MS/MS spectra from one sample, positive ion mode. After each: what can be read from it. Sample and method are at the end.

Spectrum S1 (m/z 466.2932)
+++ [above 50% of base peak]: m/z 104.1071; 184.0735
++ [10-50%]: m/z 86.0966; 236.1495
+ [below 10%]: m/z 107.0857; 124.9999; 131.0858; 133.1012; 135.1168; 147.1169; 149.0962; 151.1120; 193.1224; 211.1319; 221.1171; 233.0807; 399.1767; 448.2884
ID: lysophosphatidylcholine; LPC 14:1; C22H44NO7P; [M+H]+. Retention time: 9.0 min.
Fragment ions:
- 233.0807 C13H13O4+
- 221.1171 C13H17O3+
- 193.1224 C12H17O2+
- 184.0735 C5H15NO4P+
- 151.1120 C10H15O+
- 147.1169 C11H15+
- 135.1168 C10H15+
- 124.9999 C2H6O4P+
- 107.0857 C8H11+
- 104.1071 C5H14NO+
- 86.0966 C5H12N+

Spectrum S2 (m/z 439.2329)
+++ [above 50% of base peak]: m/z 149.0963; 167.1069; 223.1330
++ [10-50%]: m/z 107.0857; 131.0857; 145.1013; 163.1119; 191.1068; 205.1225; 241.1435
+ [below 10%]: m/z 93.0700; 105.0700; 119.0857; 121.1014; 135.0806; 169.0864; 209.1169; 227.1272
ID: Composition C23H35O8+; not identified further. Retention time: 9.0 min.
Fragment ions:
- 241.1435 C13H21O4+
- 227.1272 C12H19O4+
- 223.1330 C13H19O3+
- 209.1169 C12H17O3+
- 205.1225 C13H17O2+
- 191.1068 C12H15O2+
- 169.0864 C9H13O3+
- 167.1069 C10H15O2+
- 163.1119 C11H15O+
- 135.0806 C9H11O+
- 121.1014 C9H13+
- 119.0857 C9H11+
- 107.0857 C8H11+
- 105.0700 C8H9+
- 93.0700 C7H9+

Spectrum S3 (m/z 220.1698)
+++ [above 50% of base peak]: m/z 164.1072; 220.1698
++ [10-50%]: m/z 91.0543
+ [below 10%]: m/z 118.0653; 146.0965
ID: Ion C14H22NO+, likely [M+H]+ of C14H21NO; structure open. Retention time: 9.1 min.
Fragment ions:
- 220.1698 C14H22NO+ (precursor)
- 164.1072 C10H14NO+ (C4H8 lost)
- 146.0965 C10H12N+ (C4H10O lost)
- 91.0543 C7H7+

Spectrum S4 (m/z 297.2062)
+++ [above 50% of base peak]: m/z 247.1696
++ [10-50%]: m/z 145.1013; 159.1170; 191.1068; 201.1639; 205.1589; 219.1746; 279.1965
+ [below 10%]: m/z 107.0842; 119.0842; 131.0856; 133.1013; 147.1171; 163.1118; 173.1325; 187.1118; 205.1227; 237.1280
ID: Ion C17H29O4+, likely [M+H]+ of C17H28O4; structure open. Retention time: 9.1 min.
Fragment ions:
- 279.1965 C17H27O3+ (H2O lost)
- 247.1696 C16H23O2+ (CH6O2 lost)
- 219.1746 C15H23O+ (C2H6O3 lost)
- 205.1589 C14H21O+ (C3H8O3 lost)
- 201.1639 C15H21+ (C2H8O4 lost)
- 163.1118 C11H15O+
- 159.1170 C12H15+

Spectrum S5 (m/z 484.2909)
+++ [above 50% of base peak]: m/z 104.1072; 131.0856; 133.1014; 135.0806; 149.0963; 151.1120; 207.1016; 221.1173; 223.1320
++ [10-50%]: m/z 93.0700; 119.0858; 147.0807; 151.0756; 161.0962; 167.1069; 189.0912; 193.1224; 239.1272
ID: Composition C25H42NO8+; not identified further. Retention time: 9.1 min.
Fragment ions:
- 239.1272 C13H19O4+
- 221.1173 C13H17O3+
- 207.1016 C12H15O3+
- 193.1224 C12H17O2+
- 189.0912 C12H13O2+
- 167.1069 C10H15O2+
- 161.0962 C11H13O+
- 151.1120 C10H15O+
- 151.0756 C9H11O2+
- 147.0807 C10H11O+
- 135.0806 C9H11O+
- 119.0858 C9H11+
- 93.0700 C7H9+

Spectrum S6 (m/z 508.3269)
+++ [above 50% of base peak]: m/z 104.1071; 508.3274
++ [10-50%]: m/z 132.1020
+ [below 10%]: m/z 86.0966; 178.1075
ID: Composition C28H46NO7+; not identified further. Retention time: 9.1 min.
Fragment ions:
- 508.3274 C28H46NO7+ (precursor)
- 178.1075 C7H16NO4+
- 132.1020 C6H14NO2+
- 104.1071 C5H14NO+
- 86.0966 C5H12N+

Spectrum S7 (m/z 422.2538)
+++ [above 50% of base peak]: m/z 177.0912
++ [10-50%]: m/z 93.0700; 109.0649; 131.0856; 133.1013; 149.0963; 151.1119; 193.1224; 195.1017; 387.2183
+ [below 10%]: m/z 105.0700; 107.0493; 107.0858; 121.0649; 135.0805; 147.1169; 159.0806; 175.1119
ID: Ion C23H36NO6+, likely [M+NH4]+ of C23H32O6; structure open. Retention time: 9.1 min.
Fragment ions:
- 195.1017 C11H15O3+
- 193.1224 C12H17O2+
- 177.0912 C11H13O2+
- 175.1119 C12H15O+
- 159.0806 C11H11O+
- 151.1119 C10H15O+
- 135.0805 C9H11O+
- 121.0649 C8H9O+
- 109.0649 C7H9O+
- 107.0858 C8H11+
- 107.0493 C7H7O+
- 105.0700 C8H9+
- 93.0700 C7H9+

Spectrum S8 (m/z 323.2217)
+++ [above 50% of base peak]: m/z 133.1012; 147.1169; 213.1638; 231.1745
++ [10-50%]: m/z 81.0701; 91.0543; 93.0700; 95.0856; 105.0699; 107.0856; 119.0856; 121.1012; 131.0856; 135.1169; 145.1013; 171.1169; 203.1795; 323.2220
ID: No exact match. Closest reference: Dihydrotestosterone, CC12CCC3C(CCC4CC(=O)CCC43C)C1CCC2O ([M+H]+ 291.2319), shifted by +31.9898 (+O2). 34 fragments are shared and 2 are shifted. Likely C19H30O4, observed as [M+H]+. The scaffold is a hypothesis. Retention time: 9.1 min.
Fragment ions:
- 323.2220 C19H31O4+ (precursor)
- 213.1638 C16H21+
- 203.1795 C15H23+
- 171.1169 C13H15+
- 147.1169 C11H15+
- 135.1169 C10H15+
- 121.1012 C9H13+
- 119.0856 C9H11+
- 107.0856 C8H11+
- 105.0699 C8H9+
- 95.0856 C7H11+
- 93.0700 C7H9+
- 91.0543 C7H7+
- 81.0701 C6H9+

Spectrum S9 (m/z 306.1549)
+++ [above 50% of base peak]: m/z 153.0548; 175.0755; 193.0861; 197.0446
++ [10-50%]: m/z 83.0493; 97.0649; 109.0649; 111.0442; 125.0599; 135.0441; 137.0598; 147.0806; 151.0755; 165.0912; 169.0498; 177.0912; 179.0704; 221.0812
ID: Ion C13H24NO7+, likely [M+NH4]+ of C13H20O7; structure open. Retention time: 9.2 min.
Fragment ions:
- 221.0812 C12H13O4+ (CH11NO3 lost)
- 193.0861 C11H13O3+
- 179.0704 C10H11O3+
- 177.0912 C11H13O2+
- 175.0755 C11H11O2+
- 165.0912 C10H13O2+
- 153.0548 C8H9O3+
- 151.0755 C9H11O2+
- 147.0806 C10H11O+
- 137.0598 C8H9O2+
- 135.0441 C8H7O2+
- 125.0599 C7H9O2+
- 111.0442 C6H7O2+
- 109.0649 C7H9O+
- 97.0649 C6H9O+
- 83.0493 C5H7O+

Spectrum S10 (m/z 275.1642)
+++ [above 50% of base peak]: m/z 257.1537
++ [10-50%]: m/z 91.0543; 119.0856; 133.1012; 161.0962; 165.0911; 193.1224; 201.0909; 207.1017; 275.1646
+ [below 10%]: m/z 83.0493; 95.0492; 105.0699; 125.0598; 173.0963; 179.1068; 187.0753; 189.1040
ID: Composition C17H23O3+; not identified further. Retention time: 9.3 min.
Fragment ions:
- 275.1646 C17H23O3+ (precursor)
- 257.1537 C17H21O2+ (H2O lost)
- 207.1017 C12H15O3+ (C5H8 lost)
- 201.0909 C13H13O2+ (C4H10O lost)
- 193.1224 C12H17O2+ (C5H6O lost)
- 187.0753 C12H11O2+ (C5H12O lost)
- 179.1068 C11H15O2+ (C6H8O lost)
- 173.0963 C12H13O+
- 165.0911 C10H13O2+
- 161.0962 C11H13O+
- 125.0598 C7H9O2+
- 119.0856 C9H11+
- 105.0699 C8H9+
- 95.0492 C6H7O+
- 91.0543 C7H7+
- 83.0493 C5H7O+

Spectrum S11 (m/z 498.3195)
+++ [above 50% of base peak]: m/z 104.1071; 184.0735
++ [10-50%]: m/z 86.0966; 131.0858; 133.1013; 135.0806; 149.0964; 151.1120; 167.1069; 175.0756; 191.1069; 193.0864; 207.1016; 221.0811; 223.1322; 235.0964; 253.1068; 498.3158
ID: Ion C23H49NO8P+, likely [M+H]+ of C23H48NO8P; structure open. Class: Glycerophospholipids. Retention time: 9.3 min.
Fragment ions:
- 498.3158 C23H49NO8P+ (precursor)
- 253.1068 C13H17O5+
- 235.0964 C13H15O4+
- 223.1322 C13H19O3+
- 221.0811 C12H13O4+
- 207.1016 C12H15O3+
- 193.0864 C11H13O3+
- 191.1069 C12H15O2+
- 184.0735 C5H15NO4P+
- 175.0756 C11H11O2+
- 167.1069 C10H15O2+
- 151.1120 C10H15O+
- 135.0806 C9H11O+
- 104.1071 C5H14NO+
- 86.0966 C5H12N+

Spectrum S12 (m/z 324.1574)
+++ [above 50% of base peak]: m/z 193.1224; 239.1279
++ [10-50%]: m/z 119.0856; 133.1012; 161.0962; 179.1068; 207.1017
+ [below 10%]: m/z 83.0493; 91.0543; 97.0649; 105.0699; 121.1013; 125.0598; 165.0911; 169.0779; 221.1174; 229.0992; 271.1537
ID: Composition C14H27ClNO5+; not identified further. Retention time: 9.3 min.
Fragment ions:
- 229.0992 C12H18ClO2+ (C2H9NO3 lost)
- 193.1224 C12H17O2+
- 179.1068 C11H15O2+
- 165.0911 C10H13O2+
- 161.0962 C11H13O+
- 119.0856 C9H11+
- 91.0543 C7H7+
- 83.0493 C5H7O+

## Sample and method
Source given for the study: Ocean Environmental Samples
Acquired on: Q Exactive
Study design: Ocean environmental samples from a CCE P2107 cruise were analysed by LC-MS on a Q Exactive, with domoic acid and related toxin standards.
Sample: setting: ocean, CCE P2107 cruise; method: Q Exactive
Study: 220420 CCEP2107JA EnvMetabOrbi
